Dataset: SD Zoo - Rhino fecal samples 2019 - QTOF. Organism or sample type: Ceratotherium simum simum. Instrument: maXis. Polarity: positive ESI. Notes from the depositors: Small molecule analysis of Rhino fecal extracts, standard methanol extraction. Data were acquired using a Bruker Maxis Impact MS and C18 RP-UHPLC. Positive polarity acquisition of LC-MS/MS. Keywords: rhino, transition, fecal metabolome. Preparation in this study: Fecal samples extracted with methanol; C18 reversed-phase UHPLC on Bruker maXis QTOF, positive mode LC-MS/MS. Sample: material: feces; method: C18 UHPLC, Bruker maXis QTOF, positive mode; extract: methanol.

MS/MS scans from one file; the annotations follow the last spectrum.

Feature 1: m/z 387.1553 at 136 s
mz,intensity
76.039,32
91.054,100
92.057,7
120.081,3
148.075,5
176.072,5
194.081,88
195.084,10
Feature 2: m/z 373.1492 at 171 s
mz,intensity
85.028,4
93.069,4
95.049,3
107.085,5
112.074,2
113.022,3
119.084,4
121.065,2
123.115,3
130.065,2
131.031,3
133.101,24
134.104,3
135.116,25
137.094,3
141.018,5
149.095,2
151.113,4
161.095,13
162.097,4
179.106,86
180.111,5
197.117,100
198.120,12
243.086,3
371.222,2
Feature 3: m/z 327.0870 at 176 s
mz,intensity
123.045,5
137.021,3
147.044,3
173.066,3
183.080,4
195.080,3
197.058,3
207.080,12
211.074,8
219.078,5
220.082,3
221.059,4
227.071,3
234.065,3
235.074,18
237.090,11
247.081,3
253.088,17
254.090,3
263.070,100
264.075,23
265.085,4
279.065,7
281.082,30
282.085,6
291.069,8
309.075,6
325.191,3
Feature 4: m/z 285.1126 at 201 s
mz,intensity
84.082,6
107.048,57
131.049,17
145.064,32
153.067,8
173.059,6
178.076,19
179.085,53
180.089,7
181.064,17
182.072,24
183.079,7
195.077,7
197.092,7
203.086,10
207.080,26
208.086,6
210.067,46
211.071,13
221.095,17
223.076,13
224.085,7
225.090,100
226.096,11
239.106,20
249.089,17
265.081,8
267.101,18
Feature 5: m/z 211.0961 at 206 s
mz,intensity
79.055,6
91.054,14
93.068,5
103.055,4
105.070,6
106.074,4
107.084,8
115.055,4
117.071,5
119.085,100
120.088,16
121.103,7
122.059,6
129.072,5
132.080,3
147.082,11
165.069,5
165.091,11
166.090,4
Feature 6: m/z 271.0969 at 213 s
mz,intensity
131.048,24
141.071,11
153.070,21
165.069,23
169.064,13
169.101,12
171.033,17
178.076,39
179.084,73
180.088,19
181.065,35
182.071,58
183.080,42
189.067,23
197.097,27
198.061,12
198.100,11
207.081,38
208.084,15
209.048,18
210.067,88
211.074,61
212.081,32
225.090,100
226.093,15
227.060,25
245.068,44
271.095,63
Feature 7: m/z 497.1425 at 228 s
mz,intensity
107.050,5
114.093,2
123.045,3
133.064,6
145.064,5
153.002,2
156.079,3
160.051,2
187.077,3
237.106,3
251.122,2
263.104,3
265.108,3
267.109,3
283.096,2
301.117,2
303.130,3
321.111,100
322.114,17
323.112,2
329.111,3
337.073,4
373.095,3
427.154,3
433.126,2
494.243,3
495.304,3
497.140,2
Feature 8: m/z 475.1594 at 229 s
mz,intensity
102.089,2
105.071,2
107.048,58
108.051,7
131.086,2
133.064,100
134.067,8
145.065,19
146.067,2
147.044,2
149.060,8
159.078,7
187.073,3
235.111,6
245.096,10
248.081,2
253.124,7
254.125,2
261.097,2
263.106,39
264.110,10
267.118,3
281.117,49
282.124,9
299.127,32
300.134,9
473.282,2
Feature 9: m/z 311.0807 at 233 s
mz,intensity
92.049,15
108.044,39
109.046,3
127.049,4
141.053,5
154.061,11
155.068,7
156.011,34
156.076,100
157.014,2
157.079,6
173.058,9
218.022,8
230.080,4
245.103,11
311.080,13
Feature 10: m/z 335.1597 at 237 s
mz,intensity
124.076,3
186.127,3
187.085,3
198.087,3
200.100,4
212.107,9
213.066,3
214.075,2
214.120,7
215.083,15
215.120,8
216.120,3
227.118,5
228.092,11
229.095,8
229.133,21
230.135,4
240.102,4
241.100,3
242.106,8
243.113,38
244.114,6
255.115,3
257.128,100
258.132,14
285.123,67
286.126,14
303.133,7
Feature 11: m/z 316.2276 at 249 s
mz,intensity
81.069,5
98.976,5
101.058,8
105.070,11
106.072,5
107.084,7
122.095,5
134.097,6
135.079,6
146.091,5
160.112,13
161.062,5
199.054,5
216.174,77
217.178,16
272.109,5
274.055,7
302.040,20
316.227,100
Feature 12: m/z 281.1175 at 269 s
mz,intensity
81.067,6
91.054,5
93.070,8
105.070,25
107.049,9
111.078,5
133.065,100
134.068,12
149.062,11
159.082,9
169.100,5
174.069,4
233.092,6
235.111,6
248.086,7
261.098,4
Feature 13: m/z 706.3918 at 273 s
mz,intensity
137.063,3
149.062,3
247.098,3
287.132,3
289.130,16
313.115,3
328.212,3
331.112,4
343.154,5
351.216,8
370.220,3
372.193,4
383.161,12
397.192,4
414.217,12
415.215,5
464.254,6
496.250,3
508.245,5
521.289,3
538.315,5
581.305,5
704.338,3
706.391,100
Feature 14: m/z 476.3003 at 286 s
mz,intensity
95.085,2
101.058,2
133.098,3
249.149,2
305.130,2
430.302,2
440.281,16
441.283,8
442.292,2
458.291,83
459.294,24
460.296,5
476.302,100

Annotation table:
1 (387.1553): Ion formula C20H23N2O6+; adduct and structure open.
2 (373.1492): Peaks explained: 197.117 C11H17O3+, 179.106 C11H15O2+, 135.116 C10H15+. C17H25O9+; most likely C17H24O9 as [M+H]+. No structure assigned.
Possible structures for C17H24O9 [M+H]+ (probability): 0.16 CC1(C)CC(OC2OC(C(=O)O)C(O)C(O)C2O)CC2(C)OC(=O)C=C12 (in silico); 0.84 not listed
3 (327.0870): Assigned ions: 281.082 C17H13O4+, 263.070 C17H11O3+. C18H15O6+; most likely C18H14O6 as [M+H]+. No structure assigned.
4 (285.1126): C17H17O4+; most likely C17H16O4 as [M+H]+. No structure assigned.
5 (211.0961): Peaks explained: 165.091 C10H13O2+, 119.085 C9H11+, 107.084 C8H11+, 105.070 C8H9+, 93.068 C7H9+, 91.054 C7H7+. C11H15O4+; most likely C11H14O4 as [M+H]+. No structure assigned.
6 (271.0969): Peaks explained: 225.090 C15H13O2+, 211.074 C14H11O2+, 183.080 C13H11O+, 179.084 C14H11+. Ion formula C16H15O4+; adduct and structure open.
7 (497.1425): C24H26NaO10+; most likely C24H26O10 as [M+Na]+. No structure assigned. This ion alone may not settle the call.
8 (475.1594): Main product ions: 133.064 C9H9O+, 107.048 C7H7O+. C24H27O10+; most likely C24H26O10 as [M+H]+. No structure assigned.
Possible structures for C24H26O10 [M+H]+ (probability): 0.36 Enterolactone 3''-glucuronide, O=C1OCC(Cc2cccc(OC3OC(C(=O)O)C(O)C(O)C3O)c2)C1Cc1cccc(O)c1; 0.32 Enterolactone 3'-glucuronide, O=C1OCC(Cc2cccc(O)c2)C1Cc1cccc(OC2OC(C(=O)O)C(O)C(O)C2O)c1; 0.32 not listed
9 (311.0807): Ion formula C12H15N4O4S+; adduct and structure open. Class: Benzene and substituted derivatives.
10 (335.1597): Fragments: 285.123 C16H17N2O3+, 257.128 C15H17N2O2+. C17H23N2O5+; most likely C17H22N2O5 as [M+H]+. No structure assigned.
11 (316.2276): Ion formula C20H30NO2+; adduct and structure open.
12 (281.1175): Main product ions: 133.065 C9H9O+, 107.049 C7H7O+, 105.070 C8H9+, 93.070 C7H9+. Best ion formula, uncertain: C18H17O3+.
13 (706.3918): Unknown.
14 (476.3003): Fragment formulas: 458.291 C27H40NO5+, 440.281 C27H38NO4+. Ion formula C27H42NO6+; adduct and structure open.
